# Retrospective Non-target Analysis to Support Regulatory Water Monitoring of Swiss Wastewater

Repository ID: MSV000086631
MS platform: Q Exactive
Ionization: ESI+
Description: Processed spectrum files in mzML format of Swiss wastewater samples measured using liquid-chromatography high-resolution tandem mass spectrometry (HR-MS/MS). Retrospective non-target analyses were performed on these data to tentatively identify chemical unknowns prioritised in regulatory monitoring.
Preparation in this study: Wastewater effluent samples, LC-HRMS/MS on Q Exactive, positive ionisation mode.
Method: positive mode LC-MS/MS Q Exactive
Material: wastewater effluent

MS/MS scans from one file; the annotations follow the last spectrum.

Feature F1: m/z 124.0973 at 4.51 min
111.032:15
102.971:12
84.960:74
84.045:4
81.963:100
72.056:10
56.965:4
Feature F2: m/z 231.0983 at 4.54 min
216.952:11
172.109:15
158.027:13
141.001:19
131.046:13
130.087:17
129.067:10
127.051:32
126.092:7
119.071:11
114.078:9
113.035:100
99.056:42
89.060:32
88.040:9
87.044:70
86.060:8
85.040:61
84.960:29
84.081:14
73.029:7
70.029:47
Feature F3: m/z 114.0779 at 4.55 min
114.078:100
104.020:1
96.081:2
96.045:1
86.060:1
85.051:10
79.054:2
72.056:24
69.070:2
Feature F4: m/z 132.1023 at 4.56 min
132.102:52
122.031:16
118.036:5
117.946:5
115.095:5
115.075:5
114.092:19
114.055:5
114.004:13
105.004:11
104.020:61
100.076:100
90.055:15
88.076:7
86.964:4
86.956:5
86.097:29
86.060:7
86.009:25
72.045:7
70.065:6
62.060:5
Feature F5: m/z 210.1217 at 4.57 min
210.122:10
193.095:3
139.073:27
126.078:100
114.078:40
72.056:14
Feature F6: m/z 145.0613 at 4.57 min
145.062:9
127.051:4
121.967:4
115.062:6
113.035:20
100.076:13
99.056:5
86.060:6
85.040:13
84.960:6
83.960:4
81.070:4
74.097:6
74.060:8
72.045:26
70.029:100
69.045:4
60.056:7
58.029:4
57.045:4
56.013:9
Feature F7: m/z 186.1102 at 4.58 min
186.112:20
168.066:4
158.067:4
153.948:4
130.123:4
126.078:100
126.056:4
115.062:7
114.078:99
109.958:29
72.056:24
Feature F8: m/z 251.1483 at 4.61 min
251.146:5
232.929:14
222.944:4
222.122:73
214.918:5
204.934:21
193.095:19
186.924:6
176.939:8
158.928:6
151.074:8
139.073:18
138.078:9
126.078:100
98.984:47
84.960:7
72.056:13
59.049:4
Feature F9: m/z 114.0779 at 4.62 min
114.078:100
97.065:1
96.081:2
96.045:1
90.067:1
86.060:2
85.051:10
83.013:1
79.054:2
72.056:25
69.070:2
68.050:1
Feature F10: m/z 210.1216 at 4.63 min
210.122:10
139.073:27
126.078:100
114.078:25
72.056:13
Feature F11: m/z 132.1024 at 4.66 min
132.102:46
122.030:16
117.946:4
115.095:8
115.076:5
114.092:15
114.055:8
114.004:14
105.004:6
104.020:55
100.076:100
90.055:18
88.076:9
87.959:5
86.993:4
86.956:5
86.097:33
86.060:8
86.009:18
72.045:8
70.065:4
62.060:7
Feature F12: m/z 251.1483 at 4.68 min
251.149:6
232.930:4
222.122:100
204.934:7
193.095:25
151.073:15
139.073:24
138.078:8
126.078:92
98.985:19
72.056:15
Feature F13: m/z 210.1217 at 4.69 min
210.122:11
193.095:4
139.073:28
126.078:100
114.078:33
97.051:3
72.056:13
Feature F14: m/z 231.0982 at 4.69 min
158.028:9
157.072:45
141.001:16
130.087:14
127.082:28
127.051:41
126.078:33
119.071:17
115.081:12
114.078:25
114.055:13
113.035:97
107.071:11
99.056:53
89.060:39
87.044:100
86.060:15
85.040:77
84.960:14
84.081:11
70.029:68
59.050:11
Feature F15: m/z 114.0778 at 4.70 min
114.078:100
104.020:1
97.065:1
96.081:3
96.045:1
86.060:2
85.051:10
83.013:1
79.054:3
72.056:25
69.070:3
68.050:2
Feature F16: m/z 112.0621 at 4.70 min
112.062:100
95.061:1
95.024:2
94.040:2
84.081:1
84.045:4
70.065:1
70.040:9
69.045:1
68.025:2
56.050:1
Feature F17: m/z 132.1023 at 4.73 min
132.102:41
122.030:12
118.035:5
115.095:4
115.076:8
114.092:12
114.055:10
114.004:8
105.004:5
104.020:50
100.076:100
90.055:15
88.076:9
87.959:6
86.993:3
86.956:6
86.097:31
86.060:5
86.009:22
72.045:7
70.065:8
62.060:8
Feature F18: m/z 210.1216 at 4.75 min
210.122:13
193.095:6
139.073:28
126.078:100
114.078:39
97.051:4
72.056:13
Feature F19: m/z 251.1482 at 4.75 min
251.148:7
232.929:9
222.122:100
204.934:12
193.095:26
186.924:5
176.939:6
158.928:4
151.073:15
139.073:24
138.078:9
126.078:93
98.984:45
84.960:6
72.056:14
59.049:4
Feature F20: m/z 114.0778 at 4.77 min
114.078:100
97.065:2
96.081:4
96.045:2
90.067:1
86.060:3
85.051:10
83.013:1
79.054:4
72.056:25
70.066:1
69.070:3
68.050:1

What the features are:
F1 (124.0973): Not annotated.
F2 (231.0983): The ion is C9H15N2O5+. Confidence 0.97.
Peaks:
131.046: C4H7N2O3+
130.087: C6H12NO2+
129.067: C5H9N2O2+
127.051: C5H7N2O2+
126.092: C7H12NO+
119.071: C5H11O3+
113.035: C4H5N2O2+
99.056: C4H7N2O+
89.060: C4H9O2+
88.040: C3H6NO2+
87.044: C4H7O2+
86.060: C4H8NO+
85.040: C3H5N2O+
84.081: C5H10N+
73.029: C3H5O2+
70.029: C3H4NO+
F3 (114.0779): Ion C3H8N5+, likely [M+H]+ of C3H7N5; structure open.
Possible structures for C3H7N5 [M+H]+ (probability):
1,4-dihydro-1,3,5-triazine-2,6-diamine, NC1=NCN=C(N)N1 25%
something else 75%
F4 (132.1023): Ion C6H14NO2+, likely [M+H]+ of C6H13NO2; structure open. Confidence 0.95.
Peaks:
132.102: C6H14NO2+ precursor
115.075: C6H11O2+ (NH3 lost)
114.092: C6H12NO+ (H2O lost)
100.076: C5H10NO+ (CH4O lost)
90.055: C3H8NO2+ (C3H6 lost)
88.076: C4H10NO+ (C2H4O lost)
86.097: C5H12N+ (CH2O2 lost)
86.060: C4H8NO+ (C2H6O lost)
72.045: C3H6NO+ (C3H8O lost)
70.065: C4H8N+ (C2H6O2 lost)
62.060: C2H8NO+ (C4H6O lost)
F5 (210.1217): Ion C6H12N9+, likely [M+H]+ of C6H11N9; structure open.
F6 (145.0613): Ion C5H9N2O3+, likely [M+H]+ of C5H8N2O3; structure open. Confidence 0.87.
Peaks:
145.062: C5H9N2O3+ precursor
113.035: C4H5N2O2+ (CH4O lost)
99.056: C4H7N2O+ (CH2O2 lost)
86.060: C4H8NO+ (CHNO2 lost)
85.040: C3H5N2O+ (C2H4O2 lost)
74.060: C3H8NO+ (C2HNO2 lost)
72.045: C3H6NO+ (C2H3NO2 lost)
70.029: C3H4NO+ (C2H5NO2 lost)
57.045: C2H5N2+ (C3H4O3 lost)
56.013: C2H2NO+ (C3H7NO2 lost)
F7 (186.1102): Not annotated.
F8 (251.1483): The ion is C8H15N10+. Another ion of the same compound would help confirm this. Confidence 0.92.
Peaks:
251.146: C8H15N10+ precursor
138.078: C5H8N5+
F9 (114.0779): Ion C3H8N5+, likely [M+H]+ of C3H7N5; structure open. Confidence 0.98.
Possible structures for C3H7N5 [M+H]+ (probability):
1,4-dihydro-1,3,5-triazine-2,6-diamine, NC1=NCN=C(N)N1 25%
something else 75%
F10 (210.1216): Ion C6H12N9+, likely [M+H]+ of C6H11N9; structure open. Confidence 0.92.
F11 (132.1024): Ion C6H14NO2+, likely [M+H]+ of C6H13NO2; structure open. Confidence 0.94.
Peaks:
132.102: C6H14NO2+ precursor
115.076: C6H11O2+ (NH3 lost)
114.092: C6H12NO+ (H2O lost)
100.076: C5H10NO+ (CH4O lost)
90.055: C3H8NO2+ (C3H6 lost)
88.076: C4H10NO+ (C2H4O lost)
86.097: C5H12N+ (CH2O2 lost)
86.060: C4H8NO+ (C2H6O lost)
72.045: C3H6NO+ (C3H8O lost)
70.065: C4H8N+ (C2H6O2 lost)
62.060: C2H8NO+ (C4H6O lost)
F12 (251.1483): The ion is C8H15N10+. Another ion of the same compound would help confirm this. Confidence 0.94.
Peaks:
251.149: C8H15N10+ precursor
138.078: C5H8N5+
F13 (210.1217): Ion C6H12N9+, likely [M+H]+ of C6H11N9; structure open.
F14 (231.0982): The ion is C9H15N2O5+.
Peaks:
130.087: C6H12NO2+
127.051: C5H7N2O2+
119.071: C5H11O3+
114.055: C5H8NO2+
113.035: C4H5N2O2+
107.071: C4H11O3+
99.056: C4H7N2O+
89.060: C4H9O2+
87.044: C4H7O2+
86.060: C4H8NO+
85.040: C3H5N2O+
84.081: C5H10N+
70.029: C3H4NO+
59.050: C3H7O+
F15 (114.0778): Ion C3H8N5+, likely [M+H]+ of C3H7N5; structure open.
Possible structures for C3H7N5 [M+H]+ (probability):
1,4-dihydro-1,3,5-triazine-2,6-diamine, NC1=NCN=C(N)N1 25%
something else 75%
F16 (112.0621): Ion C3H6N5+, likely [M+H]+ of C3H5N5; structure open. Confidence 0.93.
Possible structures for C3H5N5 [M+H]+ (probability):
1,3,5-Triazine-2,4-diamine, Nc1ncnc(N)n1 47%
1H-1,2,4-Triazole-1-carboximidamide, N=C(N)n1cncn1 7%
something else 46%
F17 (132.1023): Ion C6H14NO2+, likely [M+H]+ of C6H13NO2; structure open.
Peaks:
132.102: C6H14NO2+ precursor
115.076: C6H11O2+ (NH3 lost)
114.092: C6H12NO+ (H2O lost)
100.076: C5H10NO+ (CH4O lost)
90.055: C3H8NO2+ (C3H6 lost)
88.076: C4H10NO+ (C2H4O lost)
86.097: C5H12N+ (CH2O2 lost)
86.060: C4H8NO+ (C2H6O lost)
72.045: C3H6NO+ (C3H8O lost)
70.065: C4H8N+ (C2H6O2 lost)
62.060: C2H8NO+ (C4H6O lost)
F18 (210.1216): Ion C6H12N9+, likely [M+H]+ of C6H11N9; structure open. Confidence 0.92.
F19 (251.1482): The ion is C8H15N10+. Another ion of the same compound would help confirm this. Confidence 0.94.
Peaks:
251.148: C8H15N10+ precursor
138.078: C5H8N5+
F20 (114.0778): Ion C3H8N5+, likely [M+H]+ of C3H7N5; structure open.
Possible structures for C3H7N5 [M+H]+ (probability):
1,4-dihydro-1,3,5-triazine-2,6-diamine, NC1=NCN=C(N)N1 25%
something else 75%
